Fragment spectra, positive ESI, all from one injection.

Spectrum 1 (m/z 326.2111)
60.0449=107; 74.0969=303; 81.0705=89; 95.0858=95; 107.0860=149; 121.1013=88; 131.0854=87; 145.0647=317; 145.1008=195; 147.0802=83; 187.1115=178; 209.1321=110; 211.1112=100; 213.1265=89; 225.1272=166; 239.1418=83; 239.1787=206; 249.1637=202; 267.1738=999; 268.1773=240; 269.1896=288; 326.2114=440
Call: Ion formula C21H28NO2+; adduct and structure open. Eluted at 291 s.
Peaks:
- 60.0449: C2H6NO+
- 74.0969: C4H12N+
- 81.0705: C6H9+
- 95.0858: C7H11+
- 107.0860: C8H11+
- 145.0647: C10H9O+ loss of C11H19NO
- 147.0802: C10H11O+ loss of C11H17NO
- 187.1115: C13H15O+ loss of C8H13NO
- 209.1321: C16H17+ loss of C5H11NO2
- 211.1112: C15H15O+ loss of C6H13NO
- 213.1265: C15H17O+ loss of C6H11NO
- 225.1272: C16H17O+ loss of C5H11NO
- 239.1787: C18H23+ loss of C3H5NO2
- 249.1637: C19H21+ loss of C2H7NO2
- 267.1738: C19H23O+ loss of C2H5NO
- 269.1896: C19H25O+ loss of C2H3NO
- 326.2114: C21H28NO2+ (precursor)

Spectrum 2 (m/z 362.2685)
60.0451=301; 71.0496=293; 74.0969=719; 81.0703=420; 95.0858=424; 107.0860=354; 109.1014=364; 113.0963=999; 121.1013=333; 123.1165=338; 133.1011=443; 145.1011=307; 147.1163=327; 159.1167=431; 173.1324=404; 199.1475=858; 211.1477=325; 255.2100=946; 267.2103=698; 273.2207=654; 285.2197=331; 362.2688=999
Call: Ion formula C22H36NO3+; adduct and structure open. Eluted at 294 s.
Peaks:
- 60.0451: C2H6NO+
- 71.0496: C4H7O+
- 74.0969: C4H12N+
- 81.0703: C6H9+
- 95.0858: C7H11+
- 107.0860: C8H11+
- 109.1014: C8H13+
- 113.0963: C7H13O+
- 199.1475: C15H19+ loss of C7H17NO3
- 255.2100: C19H27+ loss of C3H9NO3
- 267.2103: C20H27+ loss of C2H9NO3
- 273.2207: C19H29O+ loss of C3H7NO2
- 362.2688: C22H36NO3+ (precursor)

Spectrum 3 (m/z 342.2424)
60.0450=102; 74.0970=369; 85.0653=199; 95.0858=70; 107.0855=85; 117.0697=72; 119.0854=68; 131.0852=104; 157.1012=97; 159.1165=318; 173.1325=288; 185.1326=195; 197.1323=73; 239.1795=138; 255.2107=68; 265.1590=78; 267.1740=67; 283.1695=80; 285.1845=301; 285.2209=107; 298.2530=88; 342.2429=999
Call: Ion formula C22H32NO2+; adduct and structure open. Eluted at 297 s.
Peaks:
- 60.0450: C2H6NO+
- 74.0970: C4H12N+
- 85.0653: C5H9O+
- 95.0858: C7H11+
- 107.0855: C8H11+
- 117.0697: C9H9+
- 119.0854: C9H11+
- 157.1012: C12H13+ loss of C10H19NO2
- 185.1326: C14H17+ loss of C8H15NO2
- 197.1323: C15H17+ loss of C7H15NO2
- 239.1795: C18H23+ loss of C4H9NO2
- 255.2107: C19H27+ loss of C3H5NO2
- 265.1590: C19H21O+ loss of C3H11NO
- 267.1740: C19H23O+ loss of C3H9NO
- 283.1695: C19H23O2+ loss of C3H9N
- 285.1845: C19H25O2+ loss of C3H7N
- 285.2209: C20H29O+ loss of C2H3NO
- 298.2530: C21H32N+ loss of CO2
- 342.2429: C22H32NO2+ (precursor)

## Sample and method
Source given for the study: environmental samples
Acquired on: Q Exactive HF
Preparation in this study: Soil extracts analysed by LC-MS/MS on a Q Exactive HF in positive mode.
Setting: forest
Method: positive mode LC-MS/MS, Q Exactive HF
Material: forest soil
Project: Tuebingen Forest Soil Meta-Metabolome
MassIVE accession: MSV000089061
